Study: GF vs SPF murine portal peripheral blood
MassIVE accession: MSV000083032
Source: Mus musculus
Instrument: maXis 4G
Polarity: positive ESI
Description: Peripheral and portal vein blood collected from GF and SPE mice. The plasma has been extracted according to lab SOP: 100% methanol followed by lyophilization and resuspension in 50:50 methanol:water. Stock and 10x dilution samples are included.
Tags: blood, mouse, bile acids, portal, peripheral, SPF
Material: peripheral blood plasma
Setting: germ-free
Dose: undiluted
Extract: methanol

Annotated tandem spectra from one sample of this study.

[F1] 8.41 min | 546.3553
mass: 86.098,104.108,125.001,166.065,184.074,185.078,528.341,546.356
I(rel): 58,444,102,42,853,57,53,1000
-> Peaks explained: 184.074 C5H15NO4P+, 125.001 C2H6O4P+, 104.108 C5H14NO+, 86.098 C5H12N+. lysophosphatidylcholine; LPC 20:3; C28H52NO7P; [M+H]+. The chain is known only by its carbons and double bonds.

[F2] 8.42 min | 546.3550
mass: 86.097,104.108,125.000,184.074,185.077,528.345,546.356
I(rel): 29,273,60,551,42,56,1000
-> Peaks explained: 184.074 C5H15NO4P+, 125.000 C2H6O4P+, 104.108 C5H14NO+. LPC 20:3, C28H52NO7P, [M+H]+; lysophosphatidylcholine by its class-specific fragments. Double-bond position and branching are not determined.

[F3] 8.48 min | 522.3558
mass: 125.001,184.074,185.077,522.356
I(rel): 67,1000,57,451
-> Assigned ions: 184.074 C5H15NO4P+, 125.001 C2H6O4P+. Lipid: LPC 18:1 (C26H52NO7P, [M+H]+). The chain is known only by its carbons and double bonds.

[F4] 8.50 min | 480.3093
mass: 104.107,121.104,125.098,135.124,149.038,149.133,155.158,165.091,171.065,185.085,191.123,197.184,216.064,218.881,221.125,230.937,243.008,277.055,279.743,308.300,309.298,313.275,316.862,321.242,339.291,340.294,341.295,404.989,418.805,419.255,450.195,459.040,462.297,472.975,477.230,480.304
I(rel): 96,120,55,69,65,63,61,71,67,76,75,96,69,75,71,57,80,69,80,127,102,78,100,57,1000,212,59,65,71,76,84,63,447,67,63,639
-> Fragment formulas: 462.297 C23H45NO6P+, 419.255 C21H40O6P+, 339.291 C21H39O3+, 313.275 C19H37O3+, 216.064 C5H15NO6P+, 165.091 C10H13O2+. LPE 18:1, C23H46NO7P, [M+H]+; lysophosphatidylethanolamine by its class-specific fragments. Double-bond position and branching are not determined.

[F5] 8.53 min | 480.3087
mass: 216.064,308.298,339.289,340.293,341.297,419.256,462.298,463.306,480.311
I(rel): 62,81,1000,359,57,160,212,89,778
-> Fragments: 462.298 C23H45NO6P+, 419.256 C21H40O6P+, 339.289 C21H39O3+, 308.298 C20H38NO+. Level 3: LPE 18:1 | C23H46NO7P | [M+H]+. Double-bond position and branching are not determined.

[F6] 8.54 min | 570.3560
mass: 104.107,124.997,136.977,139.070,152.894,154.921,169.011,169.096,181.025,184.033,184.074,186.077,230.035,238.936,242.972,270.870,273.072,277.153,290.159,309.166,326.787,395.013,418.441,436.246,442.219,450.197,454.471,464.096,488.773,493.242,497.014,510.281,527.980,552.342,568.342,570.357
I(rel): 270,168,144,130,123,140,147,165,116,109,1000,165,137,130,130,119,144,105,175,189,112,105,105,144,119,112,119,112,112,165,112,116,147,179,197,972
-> Main product ions: 184.074 C5H15NO4P+, 104.107 C5H14NO+. lysophosphatidylcholine; LPC 22:5; C30H52NO7P; [M+H]+. Double-bond position and branching are not determined.

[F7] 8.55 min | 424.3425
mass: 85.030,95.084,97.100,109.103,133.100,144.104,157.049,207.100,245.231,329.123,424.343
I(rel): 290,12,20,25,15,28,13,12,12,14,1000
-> Main product ions: 144.104 C7H14NO2+, 109.103 C8H13+, 85.030 C4H5O2+. [M+H]+ of CAR 18:2, C25H45NO4 (rule-based lipid annotation).

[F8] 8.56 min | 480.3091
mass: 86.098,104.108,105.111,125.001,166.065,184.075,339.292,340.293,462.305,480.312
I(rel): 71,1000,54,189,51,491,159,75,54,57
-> Main product ions: 339.292 C21H39O3+, 184.075 C5H15NO4P+, 125.001 C2H6O4P+, 104.108 C5H14NO+. The ion is C23H47NO7P+. Likely class: Glycerophospholipids.

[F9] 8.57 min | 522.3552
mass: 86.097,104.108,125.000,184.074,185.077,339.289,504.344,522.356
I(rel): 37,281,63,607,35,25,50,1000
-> Assigned ions: 184.074 C5H15NO4P+, 104.108 C5H14NO+. LPC 18:1, C26H52NO7P, [M+H]+; lysophosphatidylcholine by its class-specific fragments.

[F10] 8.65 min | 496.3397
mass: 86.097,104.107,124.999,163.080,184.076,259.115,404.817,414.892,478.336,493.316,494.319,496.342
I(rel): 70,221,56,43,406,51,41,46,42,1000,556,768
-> Main product ions: 104.107 C5H14NO+, 86.097 C5H12N+. lysophosphatidylcholine; LPC 16:0; C24H50NO7P; [M+H]+. The spectrum gives chain length, not branching or attachment site.

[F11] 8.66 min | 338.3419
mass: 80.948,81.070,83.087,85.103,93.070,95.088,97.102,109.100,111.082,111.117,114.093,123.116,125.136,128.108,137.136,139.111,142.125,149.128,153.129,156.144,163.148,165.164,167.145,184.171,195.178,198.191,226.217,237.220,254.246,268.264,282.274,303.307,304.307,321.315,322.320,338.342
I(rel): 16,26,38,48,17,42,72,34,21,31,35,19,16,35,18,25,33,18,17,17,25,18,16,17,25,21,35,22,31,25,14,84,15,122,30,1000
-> Peaks explained: 321.315 C22H41O+, 303.307 C22H39+, 97.102 C7H13+. Ion C22H44NO+, likely [M+H]+ of C22H43NO; structure open. Likely class: Fatty Acyls.

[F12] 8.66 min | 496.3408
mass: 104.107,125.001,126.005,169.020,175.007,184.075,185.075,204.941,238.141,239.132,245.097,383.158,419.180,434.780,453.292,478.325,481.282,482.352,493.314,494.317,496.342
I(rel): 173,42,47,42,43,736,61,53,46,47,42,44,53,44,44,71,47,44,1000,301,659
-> Assigned ions: 125.001 C2H6O4P+, 104.107 C5H14NO+. Level 3: LPC 16:0 | C24H50NO7P | [M+H]+.

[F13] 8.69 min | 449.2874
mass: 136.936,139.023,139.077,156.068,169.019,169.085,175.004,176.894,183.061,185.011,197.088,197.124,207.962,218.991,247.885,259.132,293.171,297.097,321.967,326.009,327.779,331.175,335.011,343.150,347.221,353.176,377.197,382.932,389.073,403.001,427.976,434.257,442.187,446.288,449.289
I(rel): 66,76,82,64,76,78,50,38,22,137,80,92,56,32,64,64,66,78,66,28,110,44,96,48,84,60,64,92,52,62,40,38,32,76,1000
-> Unknown.

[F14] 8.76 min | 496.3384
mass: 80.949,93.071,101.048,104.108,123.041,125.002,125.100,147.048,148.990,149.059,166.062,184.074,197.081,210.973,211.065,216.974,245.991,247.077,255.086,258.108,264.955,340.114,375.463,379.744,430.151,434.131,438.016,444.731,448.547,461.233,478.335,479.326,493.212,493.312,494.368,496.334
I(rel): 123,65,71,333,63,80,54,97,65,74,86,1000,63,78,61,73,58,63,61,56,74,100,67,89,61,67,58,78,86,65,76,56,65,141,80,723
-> Main product ions: 184.074 C5H15NO4P+, 166.062 C5H13NO3P+, 104.108 C5H14NO+. lysophosphatidylcholine; LPC 16:0; C24H50NO7P; [M+H]+. The spectrum gives chain length, not branching or attachment site.

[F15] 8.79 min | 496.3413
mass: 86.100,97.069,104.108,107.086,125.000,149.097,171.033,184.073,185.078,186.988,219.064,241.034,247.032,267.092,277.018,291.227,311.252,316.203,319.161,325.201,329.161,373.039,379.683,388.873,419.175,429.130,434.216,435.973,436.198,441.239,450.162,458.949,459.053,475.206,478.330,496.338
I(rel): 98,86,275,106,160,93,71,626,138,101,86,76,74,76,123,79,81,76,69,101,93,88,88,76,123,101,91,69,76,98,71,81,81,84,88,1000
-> Assigned ions: 478.330 C24H49NO6P+, 184.073 C5H15NO4P+, 149.097 C10H13O+, 125.000 C2H6O4P+, 107.086 C8H11+, 104.108 C5H14NO+. Level 3: LPC 16:0 | C24H50NO7P | [M+H]+.

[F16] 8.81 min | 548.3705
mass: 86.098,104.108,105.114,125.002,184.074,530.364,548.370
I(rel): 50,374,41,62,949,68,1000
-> Peaks explained: 184.074 C5H15NO4P+, 104.108 C5H14NO+. lysophosphatidylcholine; LPC 20:2; C28H54NO7P; [M+H]+.

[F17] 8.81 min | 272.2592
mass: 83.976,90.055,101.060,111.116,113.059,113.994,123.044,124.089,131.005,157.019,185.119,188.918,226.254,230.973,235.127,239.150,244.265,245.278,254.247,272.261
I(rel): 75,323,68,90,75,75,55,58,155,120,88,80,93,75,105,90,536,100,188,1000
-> Fragment formulas: 254.247 C16H32NO+, 244.265 C15H34NO+, 226.254 C15H32N+, 90.055 C3H8NO2+. The ion is C16H34NO2+.

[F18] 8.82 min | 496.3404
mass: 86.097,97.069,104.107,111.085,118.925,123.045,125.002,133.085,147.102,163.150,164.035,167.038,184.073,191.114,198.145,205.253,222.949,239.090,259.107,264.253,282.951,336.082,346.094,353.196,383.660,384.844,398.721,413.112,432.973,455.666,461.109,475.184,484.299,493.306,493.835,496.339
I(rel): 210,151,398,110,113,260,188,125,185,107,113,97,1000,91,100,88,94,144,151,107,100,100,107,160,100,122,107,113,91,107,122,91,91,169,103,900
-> Fragments: 184.073 C5H15NO4P+, 164.035 C8H6NO3+, 147.102 C7H15O3+, 123.045 C7H7O2+, 104.107 C5H14NO+, 86.097 C5H12N+. Lipid: LPC 16:0 (C24H50NO7P, [M+H]+). Branching and the place of the chain on the backbone are not determined.
